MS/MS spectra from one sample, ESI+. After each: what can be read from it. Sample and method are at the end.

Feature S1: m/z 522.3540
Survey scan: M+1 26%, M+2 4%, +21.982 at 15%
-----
mz:86.0975 int:136 id:C5H12N+
mz:104.1076 int:232 id:C5H14NO+
mz:125.0007 int:181 id:C2H6O4P+
mz:184.0732 int:1000 id:C5H15NO4P+
mz:185.0757 int:53
mz:339.2895 int:44 id:C21H39O3+
mz:504.3369 int:54
mz:504.3449 int:146 id:C26H51NO6P+
mz:505.3485 int:62
mz:522.3547 int:402 id:C26H53NO7P+ precursor
-----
Fragments are those of a lysophosphatidylcholine. Mass fits LPC 18:1, C26H52NO7P, as [M+H]+. Eluted at 8.8 min. Collision energy 15.

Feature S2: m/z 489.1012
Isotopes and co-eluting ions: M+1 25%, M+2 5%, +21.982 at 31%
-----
mz:180.0059 int:327
mz:181.0088 int:42
mz:280.0365 int:51
mz:298.0465 int:62
mz:313.0702 int:1000 id:C17H13O6+
mz:314.0735 int:192
-----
Likely formula C23H20O12 ([M+H]+, ion C23H21O12+). Estimated probability 0.98. Eluted at 5.5 min. Collision energy 15.
Candidates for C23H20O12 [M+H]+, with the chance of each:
COc1c2c(cc3occ(-c4ccccc4OC4OC(C(=O)O)C(O)C(O)C4O)c(=O)c13)OCO2 (in silico): 0.10
not listed: 0.90

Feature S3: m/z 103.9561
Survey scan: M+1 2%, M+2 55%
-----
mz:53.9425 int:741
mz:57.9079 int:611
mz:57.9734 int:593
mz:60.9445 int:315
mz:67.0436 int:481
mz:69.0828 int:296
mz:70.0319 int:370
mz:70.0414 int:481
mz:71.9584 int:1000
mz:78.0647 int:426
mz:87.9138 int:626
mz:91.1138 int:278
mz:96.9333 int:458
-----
No annotation. Eluted at 11.2 min. Collision energy 15.

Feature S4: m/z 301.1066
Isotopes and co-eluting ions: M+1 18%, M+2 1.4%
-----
mz:51.0051 int:71
mz:53.0715 int:93
mz:63.8840 int:79
mz:67.9345 int:123
mz:69.0911 int:66
mz:70.9491 int:59
mz:76.0608 int:72
mz:78.0472 int:140 id:C6H6+•
mz:79.9432 int:70
mz:91.0572 int:65
mz:95.0512 int:54
mz:105.0351 int:221 id:C7H5O+
mz:105.1301 int:52
mz:106.0416 int:90
mz:118.1081 int:75
mz:123.0451 int:55 id:C7H7O2+
mz:134.0368 int:223 id:C8H6O2+•
mz:141.0717 int:81
mz:147.0438 int:114 id:C9H7O2+
mz:149.0255 int:66
mz:152.0471 int:229 id:C8H8O3+•
mz:166.1306 int:61
mz:167.0715 int:1000 id:C9H11O3+
mz:168.0739 int:58
mz:181.0655 int:138 id:C13H9O+
mz:188.8386 int:65
mz:198.0674 int:62
mz:209.0577 int:70
mz:215.8667 int:59
mz:225.0555 int:81 id:C14H9O3+
mz:226.0637 int:64
mz:241.0883 int:117 id:C15H13O3+
mz:243.0638 int:72
mz:269.0786 int:52
mz:278.0976 int:53
mz:286.0825 int:106
-----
Tentative composition C17H17O5+. Estimated probability 0.63. Eluted at 5.9 min. Collision energy 15.

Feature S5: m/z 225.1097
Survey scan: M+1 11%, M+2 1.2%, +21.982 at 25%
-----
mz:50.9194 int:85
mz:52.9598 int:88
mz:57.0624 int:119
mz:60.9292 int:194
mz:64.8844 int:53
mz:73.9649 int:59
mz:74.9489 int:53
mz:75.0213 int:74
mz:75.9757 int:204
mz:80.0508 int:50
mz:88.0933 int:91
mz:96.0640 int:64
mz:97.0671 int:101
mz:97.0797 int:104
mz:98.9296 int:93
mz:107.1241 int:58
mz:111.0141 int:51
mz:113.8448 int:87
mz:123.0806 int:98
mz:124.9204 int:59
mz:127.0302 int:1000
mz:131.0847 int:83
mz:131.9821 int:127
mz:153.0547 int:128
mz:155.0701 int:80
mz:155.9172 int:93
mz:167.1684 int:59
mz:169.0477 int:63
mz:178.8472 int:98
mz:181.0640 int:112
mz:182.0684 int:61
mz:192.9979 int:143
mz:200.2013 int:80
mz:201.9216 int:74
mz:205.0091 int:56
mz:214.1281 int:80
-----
Unassigned. Eluted at 5.7 min. Collision energy 15.

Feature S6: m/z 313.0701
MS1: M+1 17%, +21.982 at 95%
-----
mz:122.0007 int:41
mz:124.0156 int:43
mz:150.0505 int:44
mz:180.0057 int:1000
mz:181.0091 int:62
mz:195.0299 int:63 id:C9H7O5+
mz:280.0356 int:116
mz:298.0459 int:73
mz:313.0699 int:425 id:C17H13O6+ precursor
-----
Likely formula C17H12O6 ([M+H]+, ion C17H13O6+). Estimated probability 0.99. Eluted at 6.9 min. Collision energy 15.
Candidates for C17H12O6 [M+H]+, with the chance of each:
Betavulgarin, COc1c2c(cc3occ(-c4ccccc4O)c(=O)c13)OCO2: 0.18
Irisone A, COc1ccccc1-c1coc2cc3c(c(O)c2c1=O)OCO3: 0.05
COc1c2c(cc3oc(-c4ccccc4O)cc(=O)c13)OCO2 (in silico): 0.04
not listed: 0.73

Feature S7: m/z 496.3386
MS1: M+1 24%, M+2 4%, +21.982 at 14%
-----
mz:86.0970 int:139 id:C5H12N+
mz:104.1076 int:193 id:C5H14NO+
mz:125.0004 int:133 id:C2H6O4P+
mz:184.0737 int:1000 id:C5H15NO4P+
mz:185.0767 int:51
mz:478.3277 int:103
mz:496.3382 int:251 id:C24H51NO7P+ precursor
-----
LPC 16:0, C24H50NO7P, [M+H]+; lysophosphatidylcholine by its class-specific fragments. Eluted at 8.7 min. Collision energy 15.

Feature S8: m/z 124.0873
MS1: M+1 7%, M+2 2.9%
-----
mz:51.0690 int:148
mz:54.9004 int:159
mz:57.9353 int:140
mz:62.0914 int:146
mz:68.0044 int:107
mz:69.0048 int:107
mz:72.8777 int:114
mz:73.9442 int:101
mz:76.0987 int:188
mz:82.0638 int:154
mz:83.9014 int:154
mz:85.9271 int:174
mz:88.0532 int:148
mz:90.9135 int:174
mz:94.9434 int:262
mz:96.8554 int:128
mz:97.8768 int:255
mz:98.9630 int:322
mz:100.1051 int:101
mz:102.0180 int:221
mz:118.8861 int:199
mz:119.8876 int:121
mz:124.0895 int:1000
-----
No annotation. Eluted at 10.2 min. Collision energy 15.

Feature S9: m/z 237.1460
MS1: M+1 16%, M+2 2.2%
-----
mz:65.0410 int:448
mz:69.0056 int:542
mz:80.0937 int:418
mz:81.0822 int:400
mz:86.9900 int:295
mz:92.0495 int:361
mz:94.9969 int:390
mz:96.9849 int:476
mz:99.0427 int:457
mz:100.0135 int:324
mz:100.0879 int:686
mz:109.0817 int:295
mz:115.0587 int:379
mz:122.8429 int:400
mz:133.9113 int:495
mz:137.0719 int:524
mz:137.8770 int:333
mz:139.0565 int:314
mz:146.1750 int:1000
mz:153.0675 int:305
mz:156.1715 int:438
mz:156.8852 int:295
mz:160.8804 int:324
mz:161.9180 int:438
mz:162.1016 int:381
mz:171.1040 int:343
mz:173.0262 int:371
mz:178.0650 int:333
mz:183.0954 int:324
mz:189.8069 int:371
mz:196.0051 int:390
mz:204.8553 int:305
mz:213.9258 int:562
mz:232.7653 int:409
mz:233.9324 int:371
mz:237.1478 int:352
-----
Not annotated. Eluted at 5.3 min. Collision energy 15.

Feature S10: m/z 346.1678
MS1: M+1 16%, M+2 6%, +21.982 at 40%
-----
mz:109.0655 int:61 id:C7H9O+
mz:123.0813 int:103 id:C8H11O+
mz:179.1431 int:1000 id:C12H19O+
mz:180.1462 int:137
-----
Composition C16H28NO5S+; not identified further. Estimated probability 0.92. Eluted at 7.8 min. Collision energy 15.

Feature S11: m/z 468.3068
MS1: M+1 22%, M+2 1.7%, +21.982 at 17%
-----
mz:66.8996 int:43
mz:86.0970 int:281 id:C5H12N+
mz:104.1079 int:251 id:C5H14NO+
mz:125.0003 int:290 id:C2H6O4P+
mz:166.0648 int:85 id:C12H8N+
mz:184.0739 int:1000 id:C5H15NO4P+
mz:185.0766 int:132
mz:447.4153 int:41
mz:450.2949 int:57
mz:468.3058 int:295 id:C22H47NO7P+ precursor
-----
lysophosphatidylcholine; LPC 14:0; C22H46NO7P; [M+H]+. Eluted at 8.1 min. Collision energy 15.

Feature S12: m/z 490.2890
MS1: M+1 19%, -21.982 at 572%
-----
mz:71.0743 int:64
mz:86.0952 int:130
mz:97.0297 int:41 id:C5H5O2+
mz:98.9852 int:78
mz:115.0217 int:51
mz:118.0513 int:40 id:C4H8NO3+
mz:122.0610 int:70 id:C7H8NO+
mz:124.9963 int:120
mz:136.0620 int:78 id:C4H10NO4+
mz:152.9555 int:72
mz:156.0786 int:45
mz:156.9695 int:53
mz:184.0739 int:1000
mz:202.8574 int:41
mz:204.9998 int:66
mz:214.1105 int:99
mz:214.1344 int:41
mz:219.2484 int:99
mz:227.2498 int:43
mz:232.9561 int:45
mz:238.1153 int:78
mz:327.0356 int:105
mz:333.1844 int:58 id:C16H30O5P+
mz:342.8957 int:109
mz:345.3004 int:111 id:C20H41O4+
mz:363.1713 int:105
mz:367.9484 int:64
mz:368.3293 int:49
mz:397.1925 int:60
mz:403.1064 int:43
mz:413.3218 int:43
mz:415.1693 int:56
mz:429.2891 int:41
mz:463.0405 int:76
mz:471.2997 int:72
mz:473.2463 int:51
-----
Composition C22H46NNaO7P+; not identified further. Likely class: Glycerophospholipids. Another ion of the same compound would help confirm this. Estimated probability 0.97. Eluted at 8.2 min. Collision energy 15.

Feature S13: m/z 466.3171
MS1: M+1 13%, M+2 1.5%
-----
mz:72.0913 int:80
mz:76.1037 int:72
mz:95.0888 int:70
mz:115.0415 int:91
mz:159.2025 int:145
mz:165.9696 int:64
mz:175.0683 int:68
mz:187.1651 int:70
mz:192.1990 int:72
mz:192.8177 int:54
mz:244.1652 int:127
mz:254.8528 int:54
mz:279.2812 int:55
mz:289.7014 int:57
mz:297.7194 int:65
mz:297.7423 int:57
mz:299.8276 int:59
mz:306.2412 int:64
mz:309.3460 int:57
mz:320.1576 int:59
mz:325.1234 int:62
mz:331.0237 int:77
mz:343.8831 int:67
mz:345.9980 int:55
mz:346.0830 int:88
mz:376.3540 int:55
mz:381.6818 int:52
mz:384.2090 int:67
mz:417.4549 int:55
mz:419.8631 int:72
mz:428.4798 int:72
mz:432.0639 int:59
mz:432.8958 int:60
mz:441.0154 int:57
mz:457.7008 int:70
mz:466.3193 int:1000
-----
Unknown. Eluted at 10.5 min. Collision energy 15.

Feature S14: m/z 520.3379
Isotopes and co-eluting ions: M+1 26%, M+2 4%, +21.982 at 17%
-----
mz:86.0967 int:140 id:C5H12N+
mz:104.1079 int:229 id:C5H14NO+
mz:125.0005 int:143 id:C2H6O4P+
mz:184.0736 int:1000 id:C5H15NO4P+
mz:185.0763 int:59
mz:502.3280 int:128 id:C26H49NO6P+
mz:503.3315 int:43
mz:520.3381 int:358 id:C26H51NO7P+ precursor
-----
Fragments are those of a lysophosphatidylcholine. Mass fits LPC 18:2, C26H50NO7P, as [M+H]+. Eluted at 8.5 min. Collision energy 15.

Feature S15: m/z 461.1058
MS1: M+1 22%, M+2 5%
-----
mz:270.0519 int:47
mz:285.0753 int:1000 id:C16H13O5+
mz:286.0790 int:163
-----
Likely formula C22H20O11 ([M+H]+, ion C22H21O11+). Estimated probability 0.97. Eluted at 6.4 min. Collision energy 15.

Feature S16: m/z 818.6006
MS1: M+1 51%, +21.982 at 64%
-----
mz:86.0969 int:90 id:C5H12N+
mz:125.0006 int:99 id:C2H6O4P+
mz:184.0736 int:1000 id:C5H15NO4P+
mz:185.0774 int:86
mz:792.5882 int:50 id:C46H83NO7P+
mz:818.6030 int:243 id:C48H85NO7P+ precursor
-----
Lipid: PC O-40:7 (C48H84NO7P, [M+H]+). Sum composition; the individual chains are not resolved. Eluted at 11.4 min. Collision energy 15.

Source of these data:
MS platform: Waters SYNAPT G2-S
